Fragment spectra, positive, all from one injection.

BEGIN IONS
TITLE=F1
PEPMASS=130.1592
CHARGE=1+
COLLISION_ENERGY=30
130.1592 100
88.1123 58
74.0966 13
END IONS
Ion formula C8H20N+; adduct and structure open. Class: Organonitrogen compounds. Estimated probability 1.00. Elutes at 6.3 min.
Assigned peaks: 130.1592 precursor; 88.1123 C5H14N+ (loss of C3H6); 74.0966 C4H12N+ (loss of C4H8)

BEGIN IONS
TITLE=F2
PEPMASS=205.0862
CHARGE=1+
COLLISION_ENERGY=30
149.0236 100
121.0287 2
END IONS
Ion formula C12H13O3+; adduct and structure open. May be an in-source fragment. Estimated probability 0.97. Elutes at 6.3 min.
Assigned peaks: 149.0236 C8H5O3+ (loss of C4H8)

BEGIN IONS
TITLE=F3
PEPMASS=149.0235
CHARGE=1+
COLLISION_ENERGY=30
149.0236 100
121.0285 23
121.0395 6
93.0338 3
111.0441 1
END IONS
Ion formula C8H5O3+; adduct and structure open. Estimated probability 1.00. Elutes at 6.3 min.
Assigned peaks: 149.0236 precursor; 121.0285 C7H5O2+ (loss of CO); 93.0338 C6H5O+ (loss of C2O2)

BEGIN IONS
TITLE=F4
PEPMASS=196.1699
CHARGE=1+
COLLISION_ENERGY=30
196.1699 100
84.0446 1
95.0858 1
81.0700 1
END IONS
Ion formula C12H22NO+; adduct and structure open. Estimated probability 1.00. Elutes at 6.3 min.
Assigned peaks: 196.1699 precursor; 95.0858 C7H11+; 84.0446 C4H6NO+; 81.0700 C6H9+

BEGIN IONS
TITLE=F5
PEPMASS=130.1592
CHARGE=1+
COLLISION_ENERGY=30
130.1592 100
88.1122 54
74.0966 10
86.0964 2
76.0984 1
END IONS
Ion formula C8H20N+; adduct and structure open. Class: Organonitrogen compounds. Estimated probability 1.00. Elutes at 6.3 min.
Assigned peaks: 130.1592 precursor; 88.1122 C5H14N+ (loss of C3H6); 86.0964 C5H12N+ (loss of C3H8); 74.0966 C4H12N+ (loss of C4H8)

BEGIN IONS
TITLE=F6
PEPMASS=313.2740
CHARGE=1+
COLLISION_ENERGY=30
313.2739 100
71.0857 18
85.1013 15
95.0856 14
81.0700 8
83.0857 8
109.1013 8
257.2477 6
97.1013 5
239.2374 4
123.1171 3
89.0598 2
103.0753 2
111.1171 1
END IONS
Ion formula C19H37O3+; adduct and structure open. Class: Glycerolipids. May be an in-source fragment. Estimated probability 1.00. Elutes at 6.3 min.
Assigned peaks: 313.2739 precursor; 257.2477 C16H33O2+ (loss of C3H4O); 239.2374 C16H31O+ (loss of C3H6O2); 123.1171 C9H15+; 111.1171 C8H15+; 109.1013 C8H13+; 103.0753 C5H11O2+; 97.1013 C7H13+; 95.0856 C7H11+; 85.1013 C6H13+; 83.0857 C6H11+; 81.0700 C6H9+; 71.0857 C5H11+

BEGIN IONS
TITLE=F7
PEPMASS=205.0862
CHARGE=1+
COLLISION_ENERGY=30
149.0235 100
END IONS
Ion formula C12H13O3+; adduct and structure open. May be an in-source fragment. Estimated probability 0.96. Elutes at 6.3 min.
Assigned peaks: 149.0235 C8H5O3+ (loss of C4H8)

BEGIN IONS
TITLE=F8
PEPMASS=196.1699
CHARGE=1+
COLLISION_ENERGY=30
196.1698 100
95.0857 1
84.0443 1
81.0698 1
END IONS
Ion formula C12H22NO+; adduct and structure open. Estimated probability 1.00. Elutes at 6.3 min.
Assigned peaks: 196.1698 precursor; 95.0857 C7H11+; 84.0443 C4H6NO+; 81.0698 C6H9+

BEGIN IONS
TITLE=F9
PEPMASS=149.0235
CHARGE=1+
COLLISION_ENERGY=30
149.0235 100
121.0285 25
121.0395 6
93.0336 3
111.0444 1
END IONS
Ion formula C8H5O3+; adduct and structure open. Estimated probability 1.00. Elutes at 6.3 min.
Assigned peaks: 149.0235 precursor; 121.0285 C7H5O2+ (loss of CO); 93.0336 C6H5O+ (loss of C2O2)

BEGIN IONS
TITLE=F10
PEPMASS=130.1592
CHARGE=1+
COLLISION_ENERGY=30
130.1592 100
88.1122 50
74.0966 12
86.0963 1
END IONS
Ion formula C8H20N+; adduct and structure open. Class: Organonitrogen compounds. Estimated probability 1.00. Elutes at 6.3 min.
Assigned peaks: 130.1592 precursor; 88.1122 C5H14N+ (loss of C3H6); 74.0966 C4H12N+ (loss of C4H8)

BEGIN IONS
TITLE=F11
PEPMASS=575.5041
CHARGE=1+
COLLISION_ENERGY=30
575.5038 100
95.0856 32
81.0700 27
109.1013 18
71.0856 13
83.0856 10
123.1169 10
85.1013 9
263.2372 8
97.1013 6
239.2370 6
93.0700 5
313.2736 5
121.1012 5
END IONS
Ion formula C37H67O4+; adduct and structure open. Class: Glycerolipids. Estimated probability 1.00. Elutes at 6.4 min.
Assigned peaks: 575.5038 precursor; 313.2736 C19H37O3+; 263.2372 C18H31O+; 239.2370 C16H31O+; 123.1169 C9H15+; 121.1012 C9H13+; 109.1013 C8H13+; 97.1013 C7H13+; 95.0856 C7H11+; 93.0700 C7H9+; 85.1013 C6H13+; 83.0856 C6H11+; 81.0700 C6H9+; 71.0856 C5H11+

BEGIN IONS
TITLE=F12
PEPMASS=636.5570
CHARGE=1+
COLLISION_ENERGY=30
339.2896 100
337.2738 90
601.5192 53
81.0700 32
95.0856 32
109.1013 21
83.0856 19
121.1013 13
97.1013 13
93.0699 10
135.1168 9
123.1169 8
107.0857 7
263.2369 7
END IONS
Lipid: DG 18:1_18:2 (C39H70O5, [M+NH4]+). Elutes at 6.4 min.
Assigned peaks: 601.5192 C39H69O4+ (loss of H2O + NH3); 339.2896 C21H39O3+; 337.2738 C21H37O3+; 263.2369 C18H31O+; 135.1168 C10H15+; 123.1169 C9H15+; 121.1013 C9H13+; 109.1013 C8H13+; 107.0857 C8H11+; 97.1013 C7H13+; 95.0856 C7H11+; 93.0699 C7H9+; 83.0856 C6H11+; 81.0700 C6H9+

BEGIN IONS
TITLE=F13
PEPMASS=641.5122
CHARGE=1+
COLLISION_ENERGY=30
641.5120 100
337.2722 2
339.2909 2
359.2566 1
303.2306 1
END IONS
C39H70NaO5+; most likely C39H70O5 as [M+Na]+. No structure assigned. Class: Glycerolipids. Estimated probability 0.96. Elutes at 6.4 min.
Assigned peaks: 641.5120 precursor; 359.2566 C21H36NaO3+; 337.2722 C19H38NaO3+; 303.2306 C18H32NaO2+

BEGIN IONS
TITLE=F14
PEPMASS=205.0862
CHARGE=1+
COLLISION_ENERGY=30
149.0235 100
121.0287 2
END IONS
Ion formula C12H13O3+; adduct and structure open. May be an in-source fragment. Estimated probability 0.97. Elutes at 6.4 min.
Assigned peaks: 149.0235 C8H5O3+ (loss of C4H8)

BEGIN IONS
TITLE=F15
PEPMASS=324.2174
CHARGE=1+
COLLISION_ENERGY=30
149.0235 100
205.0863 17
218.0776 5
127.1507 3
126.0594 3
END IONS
Ion formula C18H30NO4+; adduct and structure open. Class: Benzene and substituted derivatives. Estimated probability 0.94. Elutes at 6.4 min.
Structure candidates for C18H26O4 [M+NH4]+, most likely first: Dipentyl phthalate, CCCCCOC(=O)c1ccccc1C(=O)OCCCCC (0.10); not listed (0.90)
Assigned peaks: 149.0235 C8H5O3+

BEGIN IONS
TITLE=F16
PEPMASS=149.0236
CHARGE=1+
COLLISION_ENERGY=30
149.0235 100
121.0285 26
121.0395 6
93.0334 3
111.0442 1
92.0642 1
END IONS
Ion formula C8H5O3+; adduct and structure open. Estimated probability 1.00. Elutes at 6.4 min.
Assigned peaks: 149.0235 precursor; 121.0285 C7H5O2+ (loss of CO); 93.0334 C6H5O+ (loss of C2O2)

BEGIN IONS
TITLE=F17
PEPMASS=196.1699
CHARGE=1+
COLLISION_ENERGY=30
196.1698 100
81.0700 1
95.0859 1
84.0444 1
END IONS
Ion formula C12H22NO+; adduct and structure open. Estimated probability 1.00. Elutes at 6.4 min.
Assigned peaks: 196.1698 precursor; 95.0859 C7H11+; 84.0444 C4H6NO+; 81.0700 C6H9+

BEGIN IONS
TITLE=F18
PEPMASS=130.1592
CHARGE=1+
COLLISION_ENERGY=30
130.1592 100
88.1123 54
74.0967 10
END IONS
Ion formula C8H20N+; adduct and structure open. Class: Organonitrogen compounds. Estimated probability 1.00. Elutes at 6.4 min.
Assigned peaks: 130.1592 precursor; 88.1123 C5H14N+ (loss of C3H6); 74.0967 C4H12N+ (loss of C4H8)

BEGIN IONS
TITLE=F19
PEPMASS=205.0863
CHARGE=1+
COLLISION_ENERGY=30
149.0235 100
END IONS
Ion formula C12H13O3+; adduct and structure open. May be an in-source fragment. Estimated probability 0.97. Elutes at 6.4 min.
Assigned peaks: 149.0235 C8H5O3+ (loss of C4H8)

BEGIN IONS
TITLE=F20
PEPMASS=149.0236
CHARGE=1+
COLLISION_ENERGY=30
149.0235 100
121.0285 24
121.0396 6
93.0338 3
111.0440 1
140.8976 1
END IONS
Ion formula C8H5O3+; adduct and structure open. Estimated probability 1.00. Elutes at 6.4 min.
Assigned peaks: 149.0235 precursor; 121.0285 C7H5O2+ (loss of CO); 93.0338 C6H5O+ (loss of C2O2)

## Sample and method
Organism: Arabidopsis thaliana
Mass spectrometer: Thermo Q Exactive HF hybrid Orbitrap
Method: lipidomics, CSH C18, positive mode
Material: plant tissue
Data set: Arabidopsis Nit1 knockout metabolomics
